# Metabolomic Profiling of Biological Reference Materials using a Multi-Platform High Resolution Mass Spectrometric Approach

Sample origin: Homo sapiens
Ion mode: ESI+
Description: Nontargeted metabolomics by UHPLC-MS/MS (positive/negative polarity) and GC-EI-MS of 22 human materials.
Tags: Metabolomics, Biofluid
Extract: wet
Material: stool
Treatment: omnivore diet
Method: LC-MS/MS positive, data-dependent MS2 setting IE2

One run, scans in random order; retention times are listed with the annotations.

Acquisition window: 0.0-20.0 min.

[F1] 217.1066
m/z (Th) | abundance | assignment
217.1065 | 100 | precursor
155.0700 | 88 | C8H11O3+ (loss of C2H6O2)
173.0806 | 49 | C8H13O4+ (loss of C2H4O)
111.0439 | 29 | C6H7O2+
72.0807 | 19 | 
129.0545 | 10 | C6H9O3+ (loss of C4H8O2)
199.0963 | 8 | C10H15O4+ (loss of H2O)
101.0595 | 6 | C5H9O2+
55.0545 | 6 | C4H7+
89.0595 | 6 | C4H9O2+
146.1175 | 6 | 
83.0854 | 5 | C6H11+
83.0490 | 5 | C5H7O+
85.0647 | 4 | C5H9O+
[F2] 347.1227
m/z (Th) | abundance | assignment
347.1228 | 100 | precursor
287.1019 | 17 | C15H15N2O4+ (loss of C2H4O2)
301.1175 | 13 | C16H17N2O4+ (loss of CH2O2)
182.0809 | 8 | C9H12NO3+
269.0913 | 8 | C15H13N2O3+ (loss of C2H6O3)
268.0960 | 8 | C16H14NO3+ (loss of CH5NO3)
166.0495 | 7 | C8H8NO3+
286.1066 | 7 | C16H16NO4+ (loss of CH3NO2)
311.1018 | 7 | C17H15N2O4+ (loss of 2 H2O)
329.1122 | 6 | C17H17N2O5+ (loss of H2O)
319.1281 | 6 | C16H19N2O5+ (loss of CO)
226.0858 | 6 | C14H12NO2+
241.0967 | 4 | C14H13N2O2+
138.0547 | 3 | C7H8NO2+
283.1067 | 3 | C16H15N2O3+ (loss of CH2O2 + H2O)
164.0702 | 3 | C9H10NO2+
256.0963 | 2 | C15H14NO3+ (loss of C2H5NO3)
267.1122 | 2 | C16H15N2O2+ (loss of CH4O4)
[F3] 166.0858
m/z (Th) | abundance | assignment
166.0860 | 100 | precursor
138.0912 | 94 | C8H12NO+ (loss of CO)
120.0806 | 53 | C8H10N+ (loss of CH2O2)
95.0854 | 10 | C7H11+ (loss of C2HNO2)
138.0549 | 9 | C7H8NO2+ (loss of C2H4)
142.9668 | 4 | 
121.0646 | 4 | C8H9O+ (loss of CH3NO)
[F4] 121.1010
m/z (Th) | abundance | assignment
121.1010 | 100 | precursor
93.0698 | 72 | C7H9+ (loss of C2H4)
105.0698 | 46 | C8H9+ (loss of CH4)
79.0540 | 21 | C6H7+ (loss of C3H6)
91.0541 | 19 | C7H7+ (loss of C2H6)
65.0387 | 15 | C5H5+ (loss of C4H8)
103.0542 | 13 | 
119.0852 | 9 | 
95.0492 | 8 | 
104.0574 | 5 | 
93.0336 | 5 | 
53.0389 | 4 | C4H5+ (loss of C5H8)
[F5] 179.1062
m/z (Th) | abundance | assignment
119.0853 | 100 | C9H11+ (loss of C2H4O2)
179.1063 | 43 | precursor
133.1009 | 31 | C10H13+ (loss of CH2O2)
161.0958 | 21 | C11H13O+ (loss of H2O)
137.0959 | 13 | C9H13O+ (loss of C2H2O)
91.0540 | 11 | C7H7+ (loss of C4H8O2)
117.0696 | 5 | C9H9+ (loss of C2H6O2)
[F6] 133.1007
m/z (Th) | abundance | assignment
133.1009 | 100 | precursor
105.0697 | 81 | C8H9+ (loss of C2H4)
91.0540 | 39 | C7H7+ (loss of C3H6)
55.0544 | 4 | C4H7+ (loss of C6H6)
87.0998 | 4 | 
56.9650 | 4 | 
131.0853 | 4 | 
88.0212 | 3 | 
[F7] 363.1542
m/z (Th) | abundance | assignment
194.0808 | 100 | C10H12NO3+
166.0859 | 38 | C9H12NO2+
363.1525 | 19 | precursor
345.1430 | 19 | C18H21N2O5+ (loss of H2O)
303.1330 | 15 | C16H19N2O4+ (loss of C2H4O2)
152.0702 | 12 | C8H10NO2+
275.1382 | 10 | C15H19N2O3+ (loss of C3H4O3)
317.1479 | 8 | 
335.1590 | 4 | C17H23N2O5+ (loss of CO)
[F8] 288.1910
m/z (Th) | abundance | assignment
129.1020 | 100 | C6H13N2O+
157.0969 | 34 | C7H13N2O2+
72.0807 | 23 | C4H10N+
143.1177 | 22 | C7H15N2O+
86.0963 | 20 | C5H12N+
132.1017 | 18 | C6H14NO2+
171.1125 | 7 | C8H15N2O2+
242.1747 | 5 | 
[F9] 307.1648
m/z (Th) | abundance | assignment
164.0703 | 100 | C9H10NO2+
182.0809 | 40 | C9H12NO3+
138.0912 | 27 | C8H12NO+
261.1016 | 17 | 
152.0703 | 16 | C8H10NO2+
289.1546 | 8 | C16H21N2O3+ (loss of H2O)
170.0809 | 7 | C8H12NO3+
126.0911 | 5 | C7H12NO+
[F10] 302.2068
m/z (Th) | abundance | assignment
143.1177 | 100 | C7H15N2O+
171.1125 | 49 | C8H15N2O2+
72.0807 | 36 | C4H10N+
132.1017 | 15 | C6H14NO2+
86.0963 | 12 | C5H12N+
203.1387 | 9 | C9H19N2O3+ (loss of C5H9NO)
[F11] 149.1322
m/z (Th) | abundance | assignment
149.1322 | 100 | precursor
93.0697 | 49 | C7H9+ (loss of C4H8)
107.0853 | 34 | C8H11+ (loss of C3H6)
121.1009 | 27 | C9H13+ (loss of C2H4)
81.0697 | 25 | C6H9+ (loss of C5H8)
79.0541 | 17 | C6H7+ (loss of C5H10)
67.0543 | 12 | C5H7+ (loss of C6H10)
121.0283 | 12 | 
131.0851 | 9 | 
121.0649 | 8 | 
69.0698 | 7 | C5H9+ (loss of C6H8)
105.0697 | 6 | C8H9+ (loss of C3H8)
137.0395 | 6 | 
91.0540 | 5 | C7H7+ (loss of C4H10)
107.0489 | 4 | 
131.0489 | 4 | 
65.0386 | 4 | C5H5+ (loss of C6H12)
55.0179 | 3 | 
[F12] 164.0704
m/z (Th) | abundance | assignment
136.0756 | 100 | C8H10NO+ (loss of CO)
164.0702 | 58 | precursor
100.0241 | 15 | 
118.0346 | 8 | 
[F13] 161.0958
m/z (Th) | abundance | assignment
161.0958 | 100 | precursor
133.1010 | 27 | C10H13+ (loss of CO)
91.0541 | 21 | C7H7+ (loss of C4H6O)
105.0697 | 17 | C8H9+ (loss of C3H4O)
119.0853 | 16 | C9H11+ (loss of C2H2O)
117.0698 | 12 | C9H9+ (loss of C2H4O)
143.0853 | 7 | C11H11+ (loss of H2O)
79.0542 | 5 | C6H7+ (loss of C5H6O)
131.0853 | 5 | C10H11+ (loss of CH2O)
133.0644 | 4 | C9H9O+ (loss of C2H4)
67.0543 | 4 | C5H7+ (loss of C6H6O)
128.0616 | 3 | C10H8+•
95.0492 | 2 | C6H7O+ (loss of C5H6)
55.0181 | 2 | C3H3O+
137.9864 | 2 | 
115.0539 | 2 | C9H7+ (loss of C2H6O)
55.0544 | 2 | C4H7+
69.0699 | 1 | C5H9+ (loss of C6H4O)
[F14] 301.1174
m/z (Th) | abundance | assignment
301.1184 | 100 | precursor
259.1070 | 62 | C14H15N2O3+ (loss of C2H2O)
283.1074 | 22 | C16H15N2O3+ (loss of H2O)
217.0963 | 14 | C12H13N2O2+ (loss of C4H4O2)
86.0964 | 7 | 
156.1382 | 5 | 
200.0708 | 5 | C12H10NO2+
84.0807 | 5 | C5H10N+
241.0966 | 5 | C14H13N2O2+ (loss of C2H4O2)
271.1075 | 4 | C15H15N2O3+ (loss of CH2O)
283.0606 | 3 | 
242.0797 | 3 | 
242.0571 | 3 | 
255.0642 | 3 | C15H11O4+ (loss of CH6N2)
72.0808 | 3 | C4H10N+
[F15] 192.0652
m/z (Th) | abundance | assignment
146.0598 | 100 | C9H8NO+ (loss of CH2O2)
192.0636 | 37 | precursor
164.1161 | 19 | 
174.0547 | 14 | C10H8NO2+ (loss of H2O)
146.1131 | 7 | 
136.1198 | 5 | 
[F16] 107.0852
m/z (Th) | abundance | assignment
107.0853 | 100 | precursor
91.0540 | 75 | C7H7+ (loss of CH4)
79.0541 | 65 | C6H7+ (loss of C2H4)
105.0697 | 32 | 
95.0489 | 12 | 
97.0074 | 10 | 
65.0386 | 10 | C5H5+ (loss of C3H6)
53.0389 | 8 | C4H5+ (loss of C4H6)
92.0803 | 4 | 

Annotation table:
F1 (217.1066): Composition C10H17O5+; not identified further. Elutes at 9.1 min.
F2 (347.1227): C17H19N2O6+; most likely C17H18N2O6 as [M+H]+. No structure assigned. Elutes at 9.0 min.
F3 (166.0858): Composition C9H12NO2+; not identified further. Elutes at 8.9 min.
F4 (121.1010): Composition C9H13+; not identified further. Elutes at 9.2 min.
F5 (179.1062): Composition C11H15O2+; not identified further. Elutes at 10.1 min.
F6 (133.1007): Composition C10H13+; not identified further. Elutes at 9.8 min.
F7 (363.1542): Tentative composition C18H23N2O6+. Elutes at 9.8 min.
F8 (288.1910): C13H26N3O4+; most likely C13H25N3O4 as [M+H]+. No structure assigned. Class: Carboxylic acids and derivatives. Elutes at 8.9 min.
Candidates for C13H25N3O4 [M+H]+, with the chance of each: 0.32 Gly-Val-Leu, CC(C)CC(NC(=O)C(NC(=O)CN)C(C)C)C(=O)O; 0.07 Gly-Val-Ile, CCC(C)C(NC(=O)C(NC(=O)CN)C(C)C)C(=O)O; 0.61 none of these
F9 (307.1648): Composition C16H23N2O4+; not identified further. Elutes at 10.2 min.
F10 (302.2068): C14H28N3O4+; most likely C14H27N3O4 as [M+H]+. No structure assigned. Elutes at 8.9 min.
Candidates for C14H27N3O4 [M+H]+, with the chance of each: 0.18 Ala-Val-Ile, CCC(C)C(NC(=O)C(NC(=O)C(C)N)C(C)C)C(=O)O; 0.12 Ala-Val-Leu, CC(C)CC(NC(=O)C(NC(=O)C(C)N)C(C)C)C(=O)O; 0.70 none of these
F11 (149.1322): Composition C11H17+; not identified further. Elutes at 9.8 min.
F12 (164.0704): Composition C9H10NO2+; not identified further. Elutes at 10.2 min.
F13 (161.0958): Composition C11H13O+; not identified further. Elutes at 10.0 min.
F14 (301.1174): Composition C16H17N2O4+; not identified further. Class: Benzene and substituted derivatives. Elutes at 9.1 min.
F15 (192.0652): C10H10NO3+; most likely C10H9NO3 as [M+H]+. No structure assigned. Elutes at 9.9 min.
Candidates for C10H9NO3 [M+H]+, with the chance of each: 0.17 (2-oxo-2,3-dihydro-1H-indol-3-yl)acetic acid, O=C(O)CC1C(O)=Nc2ccccc21; 0.10 5-hydroxyindole-3-acetic acid, O=C(O)Cc1c[nH]c2ccc(O)cc12; 0.73 none of these
F16 (107.0852): Composition C8H11+; not identified further. Elutes at 9.7 min.
